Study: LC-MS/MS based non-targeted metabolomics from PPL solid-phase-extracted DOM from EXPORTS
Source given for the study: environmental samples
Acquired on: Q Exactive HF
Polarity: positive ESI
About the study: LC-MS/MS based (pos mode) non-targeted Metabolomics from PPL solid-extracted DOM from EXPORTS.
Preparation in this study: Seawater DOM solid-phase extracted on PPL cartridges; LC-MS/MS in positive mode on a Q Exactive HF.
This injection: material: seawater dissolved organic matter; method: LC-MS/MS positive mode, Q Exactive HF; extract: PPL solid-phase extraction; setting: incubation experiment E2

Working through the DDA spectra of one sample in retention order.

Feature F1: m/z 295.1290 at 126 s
295.1284:10000 (precursor)
277.1185:4382 (C14H17N2O4+ loss of H2O)
249.1238:3071 (C13H17N2O3+ loss of CH2O2)
175.0760:2079 (C11H11O2+)
203.0699:1940
245.1288:1808
161.0965:1730 (C11H13O+)
147.0808:1666 (C10H11O+)
263.1447:1638
250.1080:1604 (C13H16NO4+ loss of CH3NO)
232.0976:1562 (C13H14NO3+ loss of CH5NO2)
124.0762:1472 (C7H10NO+)
131.0859:1458 (C10H11+)
235.1068:1438
159.0810:1410 (C11H11O+)
231.1094:1338
204.1023:1313 (C12H14NO2+ loss of C2H5NO3)
192.1020:1237 (C11H14NO2+)
161.0596:1188 (C10H9O2+)
119.0861:1177 (C9H11+)
231.0661:1142 (C13H11O4+ loss of CH8N2O)
277.0811:1105
123.0805:1094 (C8H11O+)
107.0859:992 (C8H11+)
189.0915:983 (C12H13O2+)
136.0753:980 (C8H10NO+)
105.0703:952 (C8H9+)
74.0972:944 (C4H12N+)
-> The ion is C14H19N2O5+. Estimated probability 0.96.
Structure candidates for C14H18N2O5 [M+H]+, most likely first: NC(=O)CCC(NC(Cc1ccccc1)C(=O)O)C(=O)O: 0.20; Aspartame, COC(=O)C(Cc1ccccc1)NC(=O)C(N)CC(=O)O: 0.04; other: 0.76

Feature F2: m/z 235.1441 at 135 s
203.1180:10000 (C12H15N2O+ loss of CH4O)
235.1449:3606 (precursor)
175.1237:646 (C11H15N2+ loss of C2H4O2)
188.0942:604
189.0883:490
161.0955:422
217.1356:403
175.0756:352
146.0838:331
119.0855:312
161.0598:280
147.0806:272
57.0705:247
145.1012:246
105.0702:235
190.0856:234
179.1069:217
-> The ion is C13H19N2O2+. Estimated probability 0.96.

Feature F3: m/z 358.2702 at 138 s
114.0917:10000 (C6H12NO+)
358.2697:9888 (precursor)
228.1594:6851 (C12H22NO3+)
74.0970:5493 (C4H12N+)
245.1862:4395 (C12H25N2O3+)
227.1757:2749 (C12H23N2O2+)
341.2433:2289
96.0811:1877 (C6H10N+)
209.1649:1295 (C12H21N2O+)
132.1023:1292 (C6H14NO2+)
340.2603:1140 (C18H34N3O3+ loss of H2O)
69.0706:966 (C5H9+)
322.2490:844
103.0391:584 (C4H7O3+)
294.0984:440
89.0598:436
305.1008:404
113.1081:398
97.0651:389
83.0499:367
340.1416:352
57.0706:348
87.0448:330
243.1045:302
124.1159:286
115.0757:283
206.0825:258
244.0951:255
-> Likely formula C18H35N3O4 ([M+H]+, ion C18H36N3O4+). Estimated probability 0.98.
Structure candidates for C18H35N3O4 [M+H]+, most likely first: 6-[6-(6-aminohexanoylamino)hexanoylamino]hexanoic acid, NCCCCCC(=O)NCCCCCC(=O)NCCCCCC(=O)O: 0.43; other: 0.57

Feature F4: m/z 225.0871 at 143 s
225.0876:10000 (precursor)
161.0713:2310 (C9H9N2O+ loss of CH2O2 + H2O)
179.0828:2156 (C9H11N2O2+ loss of CH2O2)
207.0777:1971 (C10H11N2O3+ loss of H2O)
180.0885:963
98.0969:817
133.0765:397 (C8H9N2+ loss of C2H4O4)
105.0701:319 (C8H9+)
161.0962:314
189.0664:306 (C10H9N2O2+ loss of 2 H2O)
197.0964:305
124.0759:297 (C7H10NO+)
151.0756:287 (C9H11O2+ loss of CH2N2O2)
208.0974:272
123.0802:266 (C8H11O+)
109.0650:249 (C7H9O+)
81.0703:239 (C6H9+)
207.1160:223
138.0919:221 (C8H12NO+ loss of C2HNO3)
179.1067:208
147.0553:195 (C8H7N2O+ loss of C2H6O3)
137.0967:190 (C9H13O+ loss of CN2O3)
133.1015:186
133.0656:186 (C9H9O+ loss of CH4N2O3)
169.1016:185
109.1014:184 (C8H13+)
107.0862:184 (C8H11+)
180.1049:182
-> The ion is C10H13N2O4+. Estimated probability 0.99.
Structure candidates for C10H12N2O4 [M+H]+, most likely first: 3-[5-(2-carboxyethyl)pyrazin-2-yl]propanoic acid, O=C(O)CCc1cnc(CCC(=O)O)cn1: 0.21; other: 0.79

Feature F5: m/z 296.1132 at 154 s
250.1073:10000 (C13H16NO4+ loss of CH2O2)
296.1140:4661 (precursor)
278.1030:3940 (C14H16NO5+ loss of H2O)
232.0973:2645 (C13H14NO3+ loss of CH2O2 + H2O)
74.0971:2599 (C4H12N+)
204.1032:2399 (C12H14NO2+ loss of C2H4O4)
224.1281:2233 (C12H18NO3+ loss of C2O3)
188.1072:1698 (C12H14NO+)
278.1401:1582
222.1128:1557 (C12H16NO3+ loss of C2H2O3)
121.0649:1477 (C8H9O+)
206.1183:1460 (C12H16NO2+ loss of C2H2O4)
278.1752:1451
124.0761:1398 (C7H10NO+)
176.0705:1342 (C10H10NO2+)
221.8014:1291
164.0702:1153 (C9H10NO2+)
278.0703:1119
110.0605:1070 (C6H8NO+)
190.0866:1060 (C11H12NO2+)
136.0750:1001
208.0969:956 (C11H14NO3+ loss of C3H4O3)
189.0920:953 (C12H13O2+)
189.0533:951
166.0866:929 (C9H12NO2+)
107.0861:904 (C8H11+)
147.0810:903 (C10H11O+)
184.0964:842
-> The ion is C14H18NO6+. Estimated probability 1.00.

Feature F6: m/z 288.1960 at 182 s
288.1955:10000 (precursor)
150.1278:4380 (C10H16N+)
270.1146:223
95.0493:163
74.0971:161
228.0697:161
230.0854:141
-> The ion is C18H26NO2+. Estimated probability 0.99.

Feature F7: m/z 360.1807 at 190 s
360.1798:10000 (precursor)
74.0971:2734 (C4H12N+)
342.1710:755 (C20H24NO4+ loss of H2O)
57.0704:312 (C4H9+)
157.1017:138 (C12H13+)
303.3267:117
105.0700:117 (C8H9+)
84.0811:117 (C5H10N+)
198.1015:115
93.0703:106
90.0478:104
171.1176:102
216.1734:101
159.0797:100
142.1217:98
87.9419:95
95.0496:95
-> Ion formula probably C20H26NO5+. Estimated probability 0.60.
Structure candidates for C20H25NO5 [M+H]+, most likely first: CCN(CC)Cc1c(O)ccc(C(=O)COc2cccc(OC)c2)c1O: 0.35; other: 0.65

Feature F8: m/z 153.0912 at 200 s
107.0859:10000 (C8H11+ loss of CH2O2)
125.0963:8325 (C8H13O+ loss of CO)
79.0548:8218 (C6H7+ loss of C3H6O2)
153.0911:6318 (precursor)
135.0806:4231 (C9H11O+ loss of H2O)
111.0808:3350 (C7H11O+ loss of C2H2O)
93.0704:3201 (C7H9+ loss of C2H4O2)
81.0705:2196 (C6H9+ loss of C3H4O2)
55.0550:1663 (C4H7+ loss of C5H6O2)
67.0549:1356 (C5H7+ loss of C4H6O2)
97.1016:1191 (C7H13+ loss of C2O2)
109.0652:900 (C7H9O+ loss of C2H4O)
91.0548:798 (C7H7+ loss of C2H6O2)
107.0494:783 (C7H7O+ loss of C2H6O)
55.0185:725 (C3H3O+ loss of C6H10O)
111.0444:716 (C6H7O2+ loss of C3H6)
57.0342:561 (C3H5O+ loss of C6H8O)
117.0704:557 (C9H9+ loss of 2 H2O)
69.0705:536 (C5H9+ loss of C4H4O2)
135.0441:525
83.0496:500 (C5H7O+ loss of C4H6O)
80.0582:490
97.0651:467 (C6H9O+ loss of C3H4O)
95.0496:441 (C6H7O+ loss of C3H6O)
83.0861:431 (C6H11+ loss of C3H2O2)
69.0341:409 (C4H5O+ loss of C5H8O)
125.0598:405 (C7H9O2+ loss of C2H4)
130.0166:379
-> The ion is C9H13O2+. Possibly formed in the source. Estimated probability 1.00.

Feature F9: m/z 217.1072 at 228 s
155.0704:10000 (C8H11O3+ loss of C2H6O2)
111.0444:6646 (C6H7O2+)
173.0811:5903 (C8H13O4+ loss of C2H4O)
217.1063:3972 (precursor)
83.0497:2483 (C5H7O+)
101.0602:1824 (C5H9O2+)
129.0548:1333 (C6H9O3+ loss of C4H8O2)
55.0549:1245 (C4H7+)
89.0603:1185 (C4H9O2+)
198.9501:891
171.1167:826
127.0755:764 (C7H11O2+ loss of C3H6O3)
87.0447:505 (C4H7O2+)
199.0960:503
143.0857:418
89.0242:405 (C3H5O3+)
157.1018:380
145.1012:379
171.0806:375
85.0653:372
83.0861:313
189.0901:280
67.0551:251
113.0601:229
161.0961:211
-> Likely formula C10H16O5 ([M+H]+, ion C10H17O5+). Estimated probability 0.87.
Structure candidates, most likely first: Lactone G (AA-DEG), O=C1CCCCC(=O)OCCOCCO1 as [M+H]+: 0.30; bis(2-hydroxyethyl) hexanedioate, O=C(CCCCC(=O)OCCO)OCCO as [M+H-H2O]+: 0.14; other: 0.56

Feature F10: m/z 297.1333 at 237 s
233.1172:10000 (C14H17O3+ loss of CH2O2 + H2O)
205.1223:6396 (C13H17O2+ loss of C2H4O4)
251.1264:5024
83.0497:3850 (C5H7O+)
215.1065:3081 (C14H15O2+ loss of CH6O4)
187.1117:3030 (C13H15O+)
137.0598:2666 (C8H9O2+)
191.1063:2534
279.1230:2167 (C15H19O5+ loss of H2O)
163.0754:1963 (C10H11O2+)
173.0961:1908 (C12H13O+)
125.0598:1777 (C7H9O2+)
145.1011:1732 (C11H13+)
105.0701:1597 (C8H9+)
135.0805:1548 (C9H11O+)
261.1121:1539 (C15H17O4+ loss of 2 H2O)
109.0649:1525 (C7H9O+)
74.0970:1499
119.0855:1478 (C9H11+)
219.1019:1447 (C13H15O3+ loss of C2H6O3)
107.0857:1434 (C8H11+)
97.0649:1429 (C6H9O+)
123.0802:1393 (C8H11O+)
177.1276:1378 (C12H17O+)
145.0647:1360 (C10H9O+)
121.1013:1356 (C9H13+)
159.1167:1294 (C12H15+)
163.1115:1277 (C11H15O+)
-> Likely formula C15H20O6 ([M+H]+, ion C15H21O6+). Estimated probability 0.97.

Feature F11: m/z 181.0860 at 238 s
135.0806:10000 (C9H11O+ loss of CH2O2)
181.0859:4373 (precursor)
121.0650:1632 (C8H9O+ loss of C2H4O2)
107.0857:1481 (C8H11+ loss of C2H2O3)
93.0705:1298 (C7H9+ loss of C3H4O3)
139.0755:1171 (C8H11O2+ loss of C2H2O)
163.0756:1142 (C10H11O2+ loss of H2O)
121.1015:1119
157.9487:917
145.1007:797
163.1114:795
79.0549:785 (C6H7+)
137.0964:628 (C9H13O+ loss of CO2)
135.1173:611
95.0497:466 (C6H7O+ loss of C4H6O2)
139.9826:450
153.0913:430 (C9H13O2+ loss of CO)
83.0497:415 (C5H7O+ loss of C5H6O2)
81.0705:410 (C6H9+)
97.0654:409 (C6H9O+ loss of C4H4O2)
109.0648:394
69.0340:364
153.0699:355
111.0810:352
166.0777:350
109.1014:349
80.9456:334
105.0702:333
-> The ion is C10H13O3+. Estimated probability 1.00.

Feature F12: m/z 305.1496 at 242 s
164.0706:10000 (C9H10NO2+)
136.0758:7817 (C8H10NO+)
152.0707:2418 (C8H10NO2+)
182.0814:1364 (C9H12NO3+)
305.1468:1346
259.1334:756
199.1117:717 (C14H15O+)
171.1168:684 (C13H15+)
157.1011:681 (C12H13+)
241.1217:679
213.1276:657 (C15H17O+ loss of CH4N2O3)
124.0759:626 (C7H10NO+)
185.0960:565 (C13H13O+)
287.1304:550
185.1328:482 (C14H17+)
173.0969:476 (C12H13O+)
231.1010:469
159.1175:462 (C12H15+)
217.1210:461
203.1064:452 (C13H15O2+)
145.1012:447 (C11H13+)
143.0851:440 (C11H11+)
231.1378:425
187.1117:407 (C13H15O+)
215.1065:393
213.0909:391
189.0906:388
245.1188:371
-> The ion is C16H21N2O4+. Estimated probability 1.00.

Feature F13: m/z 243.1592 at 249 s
97.0289:10000 (C5H5O2+)
109.1015:9077 (C8H13+)
83.0861:7173 (C6H11+)
181.1223:6875 (C11H17O2+ loss of C2H6O2)
139.0753:6064 (C8H11O2+)
225.1487:5908 (C13H21O3+ loss of H2O)
85.0655:5029 (C5H9O+)
243.1616:4861 (precursor)
115.0392:4568 (C5H7O3+)
69.0342:3296 (C4H5O+)
107.0860:3174 (C8H11+)
121.1015:3145 (C9H13+)
207.1380:3132 (C13H19O2+ loss of 2 H2O)
123.0806:3052 (C8H11O+)
95.0860:2871 (C7H11+)
135.1166:2485 (C10H15+)
111.0809:2406 (C7H11O+)
197.1336:2145
67.0548:2083 (C5H7+)
137.0966:1863 (C9H13O+)
197.0967:1849
69.0704:1659 (C5H9+)
147.1169:1628 (C11H15+ loss of C2H8O4)
81.0705:1605 (C6H9+)
97.0653:1536 (C6H9O+)
149.0964:1515 (C10H13O+ loss of C3H10O3)
169.1014:1487
145.1013:1470 (C11H13+ loss of C2H10O4)
-> Likely formula C13H22O4 ([M+H]+, ion C13H23O4+). Estimated probability 0.79.

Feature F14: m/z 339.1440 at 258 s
59.0499:10000 (C3H7O+)
74.0970:6772
89.0602:3335 (C4H9O2+)
229.1226:3032 (C15H17O2+)
275.1290:2983 (C16H19O4+ loss of CH2O2 + H2O)
187.1115:2673 (C13H15O+)
321.1323:2455
215.1071:2249 (C14H15O2+)
257.1175:2131 (C16H17O3+ loss of CH6O4)
233.1167:2115
201.1275:2092 (C14H17O+)
339.1452:2075 (precursor)
145.1013:2021 (C11H13+)
201.0915:1925 (C13H13O2+)
247.1337:1880 (C15H19O3+ loss of C2H4O4)
293.1393:1863 (C16H21O5+ loss of CH2O2)
159.0806:1782 (C11H11O+)
173.0965:1763 (C12H13O+)
177.0916:1719 (C11H13O2+)
119.0857:1664 (C9H11+)
161.0965:1663 (C11H13O+)
107.0861:1591 (C8H11+)
109.0653:1566 (C7H9O+)
93.0705:1532 (C7H9+)
133.1011:1504 (C10H13+)
205.1225:1494 (C13H17O2+)
191.1068:1493 (C12H15O2+)
83.0497:1492 (C5H7O+)
-> Likely formula C17H22O7 ([M+H]+, ion C17H23O7+). Estimated probability 0.95.

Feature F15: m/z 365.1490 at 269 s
98.9847:10000 (H4O4P+)
127.0157:8511 (C2H8O4P+)
155.0470:7266 (C4H12O4P+)
183.0782:6660 (C6H16O4P+)
301.1440:1450
283.1327:1118
347.1486:869
255.1378:829
199.1113:798
173.0962:792 (C12H13O+)
329.1374:773
241.1218:765
74.0971:758
273.1489:740
213.1273:737
187.1112:712
319.1559:701
171.1168:637
157.1016:624 (C12H13+)
259.1333:623
213.0914:586
159.1170:584 (C12H15+)
201.0917:567
159.0805:565 (C11H11O+)
119.0859:561 (C9H11+)
215.1066:560
175.1119:550 (C12H15O+)
203.1067:543
-> The ion is C12H31O8P2+. Estimated probability 1.00.

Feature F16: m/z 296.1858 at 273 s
197.1174:10000 (C11H17O3+ loss of C5H9NO)
74.0971:7505 (C4H12N+)
123.0807:6499 (C8H11O+)
100.0763:4827 (C5H10NO+)
137.0963:4104 (C9H13O+)
183.1019:2446 (C10H15O3+)
296.1864:1759 (precursor)
95.0861:1150 (C7H11+)
165.0912:1149 (C10H13O2+)
122.0603:823 (C7H8NO+)
236.1289:596 (C13H18NO3+ loss of C3H8O)
57.0706:591 (C4H9+)
250.1441:410 (C14H20NO3+ loss of C2H6O)
219.8333:393
83.0498:367
218.1167:333
228.1584:323
278.1406:291
197.0961:287
133.1015:265
69.0705:256
219.8539:245
250.1148:241
232.1326:222
81.0705:216
119.0858:213
135.0812:205
-> The ion is C16H26NO4+. Estimated probability 0.99.

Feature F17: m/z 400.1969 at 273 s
74.0971:10000
89.0603:3459 (C4H9O2+)
103.0397:1519 (C4H7O3+)
133.0862:1514 (C6H13O3+)
57.0707:1063 (C4H9+)
59.0500:991 (C3H7O+)
87.0447:870 (C4H7O2+)
73.0291:742 (C3H5O2+)
204.1744:595 (C14H22N+)
103.0756:545 (C5H11O2+)
102.0679:502
80.0550:426
347.1490:351
365.1632:350
273.1474:337
318.1444:325
319.1554:300
319.1181:270
117.0911:263
229.1209:226
175.0735:218
372.2500:211
88.0110:203
-> The ion is C19H30NO8+. Estimated probability 0.96.

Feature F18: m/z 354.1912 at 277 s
74.0971:10000
59.0499:5166 (C3H7O+)
117.0915:2035 (C6H13O2+)
217.8665:1792
337.1669:1470
57.0707:1165 (C4H9+)
301.1437:748 (C18H21O4+ loss of 2 H2O + NH3)
319.1549:738 (C18H23O5+ loss of H2O + NH3)
318.1380:651
173.0960:527 (C12H13O+)
255.1388:482 (C17H19O2+ loss of CH9NO4)
290.1457:480
213.1266:478
245.1189:470 (C15H17O3+)
336.1452:463
275.1635:456
273.1143:455
308.1539:440
273.1477:432
57.0342:430 (C3H5O+)
187.1129:427 (C13H15O+)
191.1071:427 (C12H15O2+)
319.1157:419
230.1238:414
206.1268:409
121.0655:406 (C8H9O+)
337.1240:404
149.0955:392
-> The ion is C18H28NO6+. Estimated probability 0.97.

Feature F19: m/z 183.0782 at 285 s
98.9846:10000 (H4O4P+ loss of C6H12)
127.0157:3057 (C2H8O4P+ loss of C4H8)
74.0971:1461
155.0469:773 (C4H12O4P+ loss of C2H4)
113.9639:279
183.0807:274 (precursor)
116.9950:214
-> Best structure, with high confidence: Triethyl phosphate, CCOP(=O)(OCC)OCC (C6H15O4P, [M+H]+). Likely class: Organic phosphoric acids and derivatives. Estimated probability 0.96.
Structure candidates for C6H15O4P [M+H]+, most likely first: Triethyl phosphate, CCOP(=O)(OCC)OCC: 0.96; other: 0.04

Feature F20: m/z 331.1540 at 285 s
285.1490:10000 (C18H21O3+ loss of CH2O2)
331.1559:8235 (precursor)
211.1120:7874 (C15H15O+)
225.1276:7126 (C16H17O+)
239.1437:6562 (C17H19O+ loss of C2H4O4)
257.1496:6114
313.1434:5673
257.1176:5669 (C16H17O3+ loss of C3H6O2)
229.1220:5603
267.1374:5370
197.1327:5295 (C15H17+)
171.1167:5119 (C13H15+)
157.1010:4956 (C12H13+)
169.1015:4806 (C13H13+)
243.1382:4776 (C16H19O2+ loss of C3H4O3)
173.0960:4657 (C12H13O+)
239.1068:4613 (C16H15O2+ loss of C3H8O3)
285.1125:4538 (C17H17O4+ loss of C2H6O)
183.1168:4470 (C14H15+)
107.0857:4151 (C8H11+)
197.0957:4058
143.0855:3959 (C11H11+)
185.0959:3871 (C13H13O+)
271.1343:3754 (C17H19O3+ loss of C2H4O2)
213.1276:3737 (C15H17O+)
185.1325:3356 (C14H17+)
105.0699:3352 (C8H9+)
199.1115:3336 (C14H15O+)
-> The ion is C19H23O5+. Estimated probability 1.00.

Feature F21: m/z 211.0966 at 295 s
149.0598:10000 (C9H9O2+ loss of C2H6O2)
105.0339:8511 (C7H5O+)
107.0860:543 (C8H11+)
183.1175:462
155.0861:435
169.1010:421
119.0861:349
151.0757:336
109.0655:320
165.0912:314
105.0705:303
123.0809:273
71.0501:265
193.1228:250
193.1030:243
137.0599:233
95.0860:231
183.0808:215
135.1168:202
-> Likely formula C11H14O4 ([M+H]+, ion C11H15O4+). Estimated probability 0.96.
Structure candidates for C11H14O4 [M+H]+, most likely first: 2-(2-Hydroxyethoxy)ethyl benzoate, O=C(OCCOCCO)c1ccccc1: 0.37; other: 0.63

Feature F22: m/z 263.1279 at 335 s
217.1223:10000 (C14H17O2+ loss of CH2O2)
151.0754:9395 (C9H11O2+)
105.0703:4390 (C8H9+)
189.1275:4336 (C13H17O+ loss of C2H2O3)
121.0652:3940 (C8H9O+)
175.1118:3391 (C12H15O+ loss of C3H4O3)
135.0807:3254 (C9H11O+)
133.0649:2803 (C9H9O+)
193.1226:2559 (C12H17O2+ loss of C3H2O2)
83.0498:2505 (C5H7O+)
133.1014:1953 (C10H13+)
263.1294:1935 (precursor)
199.1121:1859 (C14H15O+ loss of CH2O2 + H2O)
147.1169:1790 (C11H15+)
161.1326:1765 (C12H17+)
171.1175:1733 (C13H15+ loss of C2H4O4)
235.1327:1698
93.0702:1669 (C7H9+)
119.0861:1571 (C9H11+)
173.1326:1340 (C13H17+ loss of C2H2O4)
145.1019:1326 (C11H13+)
131.0859:1295 (C10H11+)
107.0859:1284 (C8H11+)
203.1065:1283 (C13H15O2+ loss of C2H4O2)
69.0341:1262 (C4H5O+)
157.1016:1077 (C12H13+)
69.0705:1036 (C5H9+)
179.0706:1006 (C10H11O3+ loss of C5H8O)
-> The ion is C15H19O4+. Estimated probability 1.00.
